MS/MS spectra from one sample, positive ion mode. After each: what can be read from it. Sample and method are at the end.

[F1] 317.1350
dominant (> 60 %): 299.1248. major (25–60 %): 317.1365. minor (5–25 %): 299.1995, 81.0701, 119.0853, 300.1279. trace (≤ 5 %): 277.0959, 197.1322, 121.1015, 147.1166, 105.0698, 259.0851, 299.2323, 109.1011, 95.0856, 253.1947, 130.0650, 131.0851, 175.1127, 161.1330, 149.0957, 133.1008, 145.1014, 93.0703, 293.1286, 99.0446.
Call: Likely formula C16H22O5 ([M+Na]+, ion C16H22NaO5+). Observed at 3.7 min.
Fragment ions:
- 317.1365 = C16H22NaO5+ (precursor)
- 299.1248 = C16H20NaO4+
- 119.0853 = C9H11+
- 81.0701 = C6H9+

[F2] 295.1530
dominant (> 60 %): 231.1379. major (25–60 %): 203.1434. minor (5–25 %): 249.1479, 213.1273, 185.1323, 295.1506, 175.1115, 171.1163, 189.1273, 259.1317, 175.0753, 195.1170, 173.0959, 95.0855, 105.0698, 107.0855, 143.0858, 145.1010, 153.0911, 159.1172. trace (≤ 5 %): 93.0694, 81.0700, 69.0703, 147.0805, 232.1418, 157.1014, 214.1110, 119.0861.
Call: Tentative composition C16H23O5+. Another ion of the same compound would help confirm this. Observed at 3.5 min.
Fragment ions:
- 295.1506 = C16H23O5+ (precursor)
- 259.1317 = C16H19O3+
- 249.1479 = C15H21O3+
- 231.1379 = C15H19O2+
- 213.1273 = C15H17O+
- 203.1434 = C14H19O+
- 195.1170 = C15H15+
- 189.1273 = C13H17O+
- 185.1323 = C14H17+
- 175.1115 = C12H15O+
- 175.0753 = C11H11O2+
- 173.0959 = C12H13O+
- 171.1163 = C13H15+
- 159.1172 = C12H15+
- 153.0911 = C9H13O2+
- 145.1010 = C11H13+
- 143.0858 = C11H11+
- 107.0855 = C8H11+
- 105.0698 = C8H9+
- 95.0855 = C7H11+
- 93.0694 = C7H9+

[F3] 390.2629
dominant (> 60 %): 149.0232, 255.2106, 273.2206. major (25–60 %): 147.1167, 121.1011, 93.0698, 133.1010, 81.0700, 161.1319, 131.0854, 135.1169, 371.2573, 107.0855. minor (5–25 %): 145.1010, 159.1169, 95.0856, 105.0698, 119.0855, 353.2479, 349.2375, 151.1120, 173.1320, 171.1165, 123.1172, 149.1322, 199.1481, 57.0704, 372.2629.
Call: The ion is C23H36NO4+. Observed at 3.6 min.
Fragment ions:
- 349.2375 = C21H33O4+
- 273.2206 = C19H29O+
- 255.2106 = C19H27+
- 199.1481 = C15H19+
- 173.1320 = C13H17+
- 171.1165 = C13H15+
- 161.1319 = C12H17+
- 159.1169 = C12H15+
- 151.1120 = C10H15O+
- 149.1322 = C11H17+
- 149.0232 = C8H5O3+
- 147.1167 = C11H15+
- 145.1010 = C11H13+
- 135.1169 = C10H15+
- 133.1010 = C10H13+
- 131.0854 = C10H11+
- 123.1172 = C9H15+
- 121.1011 = C9H13+
- 119.0855 = C9H11+
- 107.0855 = C8H11+
- 105.0698 = C8H9+
- 95.0856 = C7H11+
- 93.0698 = C7H9+
- 81.0700 = C6H9+
- 57.0704 = C4H9+

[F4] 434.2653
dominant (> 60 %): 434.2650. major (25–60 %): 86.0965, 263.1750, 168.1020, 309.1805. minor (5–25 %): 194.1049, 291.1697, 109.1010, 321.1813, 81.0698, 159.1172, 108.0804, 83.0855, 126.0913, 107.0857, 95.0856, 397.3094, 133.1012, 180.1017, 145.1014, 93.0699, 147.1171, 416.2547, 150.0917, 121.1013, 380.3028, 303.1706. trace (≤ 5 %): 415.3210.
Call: The ion is C23H36N3O5+. Observed at 3.6 min.
Fragment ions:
- 434.2650 = C23H36N3O5+ (precursor)
- 416.2547 = C23H34N3O4+
- 321.1813 = C17H25N2O4+
- 309.1805 = C16H25N2O4+
- 303.1706 = C17H23N2O3+
- 291.1697 = C16H23N2O3+
- 263.1750 = C15H23N2O2+
- 194.1049 = C10H14N2O2+•
- 180.1017 = C10H14NO2+
- 168.1020 = C9H14NO2+
- 159.1172 = C12H15+
- 150.0917 = C9H12NO+
- 147.1171 = C11H15+
- 145.1014 = C11H13+
- 133.1012 = C10H13+
- 126.0913 = C7H12NO+
- 121.1013 = C9H13+
- 109.1010 = C8H13+
- 108.0804 = C7H10N+
- 107.0857 = C8H11+
- 95.0856 = C7H11+
- 93.0699 = C7H9+
- 86.0965 = C5H12N+
- 83.0855 = C6H11+
- 81.0698 = C6H9+

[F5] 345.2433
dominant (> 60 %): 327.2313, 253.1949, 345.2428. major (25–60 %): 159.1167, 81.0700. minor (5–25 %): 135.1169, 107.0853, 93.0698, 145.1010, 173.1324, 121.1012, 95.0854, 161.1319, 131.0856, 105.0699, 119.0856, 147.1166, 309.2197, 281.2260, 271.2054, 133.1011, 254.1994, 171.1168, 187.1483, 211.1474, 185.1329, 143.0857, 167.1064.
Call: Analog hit: 3-alpha-7-beta-12-keto | CC(CCC(=O)O)C1CCC2C3C(O)CC4CC(O)CCC4(C)C3CC(=O)C12C | [M+H-2H2O]+ | delta -26.0157 | -C2H2. (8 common, 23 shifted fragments) That gives C22H33O3+. The link is tentative. Observed at 3.6 min.
Fragment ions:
- 345.2428 = C22H33O3+ (precursor)
- 327.2313 = C22H31O2+
- 309.2197 = C22H29O+
- 281.2260 = C21H29+
- 253.1949 = C19H25+
- 211.1474 = C16H19+
- 187.1483 = C14H19+
- 185.1329 = C14H17+
- 173.1324 = C13H17+
- 171.1168 = C13H15+
- 161.1319 = C12H17+
- 159.1167 = C12H15+
- 147.1166 = C11H15+
- 145.1010 = C11H13+
- 143.0857 = C11H11+
- 135.1169 = C10H15+
- 133.1011 = C10H13+
- 131.0856 = C10H11+
- 121.1012 = C9H13+
- 119.0856 = C9H11+
- 107.0853 = C8H11+
- 105.0699 = C8H9+
- 95.0854 = C7H11+
- 93.0698 = C7H9+
- 81.0700 = C6H9+

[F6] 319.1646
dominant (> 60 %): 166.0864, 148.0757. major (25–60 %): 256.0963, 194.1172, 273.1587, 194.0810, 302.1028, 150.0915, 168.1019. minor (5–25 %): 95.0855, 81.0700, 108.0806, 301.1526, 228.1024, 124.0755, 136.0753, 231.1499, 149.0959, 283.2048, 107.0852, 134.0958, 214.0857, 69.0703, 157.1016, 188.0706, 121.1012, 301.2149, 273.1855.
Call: Likely formula C17H22N2O4 ([M+H]+, ion C17H23N2O4+). Observed at 3.6 min.
Fragment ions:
- 273.1587 = C16H21N2O2+
- 256.0963 = C15H14NO3+
- 231.1499 = C14H19N2O+
- 228.1024 = C14H14NO2+
- 214.0857 = C13H12NO2+
- 194.1172 = C11H16NO2+
- 194.0810 = C10H12NO3+
- 188.0706 = C11H10NO2+
- 168.1019 = C9H14NO2+
- 166.0864 = C9H12NO2+
- 157.1016 = C12H13+
- 150.0915 = C9H12NO+
- 149.0959 = C10H13O+
- 148.0757 = C9H10NO+
- 136.0753 = C8H10NO+
- 134.0958 = C9H12N+
- 124.0755 = C7H10NO+
- 121.1012 = C9H13+
- 108.0806 = C7H10N+
- 107.0852 = C8H11+
- 95.0855 = C7H11+
- 81.0700 = C6H9+
- 69.0703 = C5H9+

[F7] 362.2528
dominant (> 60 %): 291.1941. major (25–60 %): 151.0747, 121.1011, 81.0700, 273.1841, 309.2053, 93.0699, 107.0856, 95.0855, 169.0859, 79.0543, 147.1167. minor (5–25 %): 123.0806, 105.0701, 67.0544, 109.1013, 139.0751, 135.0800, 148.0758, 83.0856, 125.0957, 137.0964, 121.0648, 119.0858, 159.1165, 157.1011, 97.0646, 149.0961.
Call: Likely formula C18H32O6 ([M+NH4]+, ion C18H36NO6+). Observed at 3.6 min.
Ranked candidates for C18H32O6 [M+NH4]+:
- delta14-10-PhytoF, CCC(O)C=CC1OC(C(O)CCCCCCCC(=O)O)CC1O (12%)
- delta14-9-PhytoF, CCC(O)C=CC(O)C1CC(O)C(CCCCCCCC(=O)O)O1 (6%)
- FA 18:2+4O, CCC(O)C1CC(O)C(C=CC(O)CCCCCCCC(=O)O)O1 (6%)
- delta10-13-PhytoF, CCC1OC(C(O)C=CC(O)CCCCCCCC(=O)O)CC1O (5%)
- none of these (71%)
Fragment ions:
- 309.2053 = C18H29O4+
- 291.1941 = C18H27O3+
- 273.1841 = C18H25O2+
- 169.0859 = C9H13O3+
- 159.1165 = C12H15+
- 157.1011 = C12H13+
- 151.0747 = C9H11O2+
- 149.0961 = C10H13O+
- 147.1167 = C11H15+
- 139.0751 = C8H11O2+
- 137.0964 = C9H13O+
- 135.0800 = C9H11O+
- 125.0957 = C8H13O+
- 123.0806 = C8H11O+
- 121.1011 = C9H13+
- 121.0648 = C8H9O+
- 119.0858 = C9H11+
- 109.1013 = C8H13+
- 107.0856 = C8H11+
- 105.0701 = C8H9+
- 97.0646 = C6H9O+
- 95.0855 = C7H11+
- 93.0699 = C7H9+
- 83.0856 = C6H11+
- 81.0700 = C6H9+
- 79.0543 = C6H7+
- 67.0544 = C5H7+

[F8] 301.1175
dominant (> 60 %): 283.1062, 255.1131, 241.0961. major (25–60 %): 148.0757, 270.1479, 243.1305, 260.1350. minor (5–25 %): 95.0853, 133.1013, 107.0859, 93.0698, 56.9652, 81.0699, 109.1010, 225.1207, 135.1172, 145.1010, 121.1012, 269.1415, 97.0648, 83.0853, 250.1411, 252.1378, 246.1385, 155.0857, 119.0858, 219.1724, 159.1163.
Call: Likely formula C16H16N2O4 ([M+H]+, ion C16H17N2O4+). Observed at 3.6 min.
Ranked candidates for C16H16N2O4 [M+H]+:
- C=CC1=C(C)C(=CC2=NC(=O)C(CCC(=O)O)=C2C)NC1=O (6%)
- CC(=O)Nc1ccc(O)c(-c2cc(NC(C)=O)ccc2O)c1 (5%)
- none of these (89%)
Fragment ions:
- 283.1062 = C16H15N2O3+
- 255.1131 = C15H15N2O2+
- 241.0961 = C14H13N2O2+
- 159.1163 = C12H15+
- 155.0857 = C12H11+
- 148.0757 = C9H10NO+
- 145.1010 = C11H13+
- 133.1013 = C10H13+
- 121.1012 = C9H13+
- 119.0858 = C9H11+
- 109.1010 = C8H13+
- 107.0859 = C8H11+
- 97.0648 = C6H9O+
- 95.0853 = C7H11+
- 93.0698 = C7H9+
- 83.0853 = C6H11+
- 81.0699 = C6H9+

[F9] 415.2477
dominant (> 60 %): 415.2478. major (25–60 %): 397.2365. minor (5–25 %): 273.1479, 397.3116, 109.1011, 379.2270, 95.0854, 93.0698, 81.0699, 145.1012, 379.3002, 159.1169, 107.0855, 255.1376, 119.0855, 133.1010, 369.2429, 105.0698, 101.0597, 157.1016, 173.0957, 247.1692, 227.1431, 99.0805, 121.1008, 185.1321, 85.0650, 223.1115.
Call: The ion is C25H35O5+. Observed at 3.7 min.
Fragment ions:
- 415.2478 = C25H35O5+ (precursor)
- 397.2365 = C25H33O4+
- 379.2270 = C25H31O3+
- 369.2429 = C24H33O3+
- 273.1479 = C17H21O3+
- 255.1376 = C17H19O2+
- 247.1692 = C16H23O2+
- 227.1431 = C16H19O+
- 223.1115 = C16H15O+
- 185.1321 = C14H17+
- 173.0957 = C12H13O+
- 159.1169 = C12H15+
- 157.1016 = C12H13+
- 145.1012 = C11H13+
- 133.1010 = C10H13+
- 121.1008 = C9H13+
- 119.0855 = C9H11+
- 109.1011 = C8H13+
- 107.0855 = C8H11+
- 105.0698 = C8H9+
- 101.0597 = C5H9O2+
- 99.0805 = C6H11O+
- 95.0854 = C7H11+
- 93.0698 = C7H9+
- 85.0650 = C5H9O+
- 81.0699 = C6H9+

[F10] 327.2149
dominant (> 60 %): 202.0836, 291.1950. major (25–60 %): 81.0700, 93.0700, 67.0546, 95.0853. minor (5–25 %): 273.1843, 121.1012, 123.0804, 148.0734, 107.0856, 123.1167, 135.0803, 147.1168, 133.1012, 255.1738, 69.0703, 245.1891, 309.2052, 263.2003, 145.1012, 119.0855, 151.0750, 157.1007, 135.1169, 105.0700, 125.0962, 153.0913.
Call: The ion is C18H31O5+. Observed at 3.7 min.
Fragment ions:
- 309.2052 = C18H29O4+
- 291.1950 = C18H27O3+
- 273.1843 = C18H25O2+
- 263.2003 = C17H27O2+
- 255.1738 = C18H23O+
- 245.1891 = C17H25O+
- 157.1007 = C12H13+
- 153.0913 = C9H13O2+
- 151.0750 = C9H11O2+
- 147.1168 = C11H15+
- 145.1012 = C11H13+
- 135.1169 = C10H15+
- 135.0803 = C9H11O+
- 133.1012 = C10H13+
- 125.0962 = C8H13O+
- 123.1167 = C9H15+
- 123.0804 = C8H11O+
- 121.1012 = C9H13+
- 119.0855 = C9H11+
- 107.0856 = C8H11+
- 105.0700 = C8H9+
- 95.0853 = C7H11+
- 93.0700 = C7H9+
- 81.0700 = C6H9+
- 69.0703 = C5H9+
- 67.0546 = C5H7+

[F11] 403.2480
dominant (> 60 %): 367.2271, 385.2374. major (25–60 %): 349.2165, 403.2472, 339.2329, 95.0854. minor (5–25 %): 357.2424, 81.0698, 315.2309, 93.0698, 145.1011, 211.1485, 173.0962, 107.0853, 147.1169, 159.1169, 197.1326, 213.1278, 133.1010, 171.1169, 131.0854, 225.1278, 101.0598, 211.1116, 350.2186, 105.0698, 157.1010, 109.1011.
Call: The ion is C24H35O5+. Class: Steroids and steroid derivatives. Observed at 3.5 min.
Fragment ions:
- 403.2472 = C24H35O5+ (precursor)
- 385.2374 = C24H33O4+
- 367.2271 = C24H31O3+
- 357.2424 = C23H33O3+
- 349.2165 = C24H29O2+
- 339.2329 = C23H31O2+
- 315.2309 = C21H31O2+
- 225.1278 = C16H17O+
- 213.1278 = C15H17O+
- 211.1485 = C16H19+
- 211.1116 = C15H15O+
- 197.1326 = C15H17+
- 173.0962 = C12H13O+
- 171.1169 = C13H15+
- 159.1169 = C12H15+
- 157.1010 = C12H13+
- 147.1169 = C11H15+
- 145.1011 = C11H13+
- 133.1010 = C10H13+
- 131.0854 = C10H11+
- 109.1011 = C8H13+
- 107.0853 = C8H11+
- 105.0698 = C8H9+
- 101.0598 = C5H9O2+
- 95.0854 = C7H11+
- 93.0698 = C7H9+
- 81.0698 = C6H9+

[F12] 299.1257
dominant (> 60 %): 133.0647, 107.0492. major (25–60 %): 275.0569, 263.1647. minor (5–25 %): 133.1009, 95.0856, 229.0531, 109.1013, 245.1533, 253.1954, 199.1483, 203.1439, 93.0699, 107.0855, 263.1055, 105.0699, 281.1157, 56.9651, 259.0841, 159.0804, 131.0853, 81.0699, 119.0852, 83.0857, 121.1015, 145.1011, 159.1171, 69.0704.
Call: The ion is C16H20NaO4+. Another ion of the same compound would help confirm this. Observed at 3.6 min.
Fragment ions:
- 281.1157 = C16H18NaO3+
- 203.1439 = C14H19O+
- 159.1171 = C12H15+
- 159.0804 = C11H11O+
- 145.1011 = C11H13+
- 133.1009 = C10H13+
- 133.0647 = C9H9O+
- 131.0853 = C10H11+
- 121.1015 = C9H13+
- 119.0852 = C9H11+
- 109.1013 = C8H13+
- 107.0855 = C8H11+
- 107.0492 = C7H7O+
- 105.0699 = C8H9+
- 95.0856 = C7H11+
- 93.0699 = C7H9+
- 83.0857 = C6H11+
- 81.0699 = C6H9+
- 69.0704 = C5H9+

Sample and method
Species: Rattus norvegicus
Instrument: maXis
This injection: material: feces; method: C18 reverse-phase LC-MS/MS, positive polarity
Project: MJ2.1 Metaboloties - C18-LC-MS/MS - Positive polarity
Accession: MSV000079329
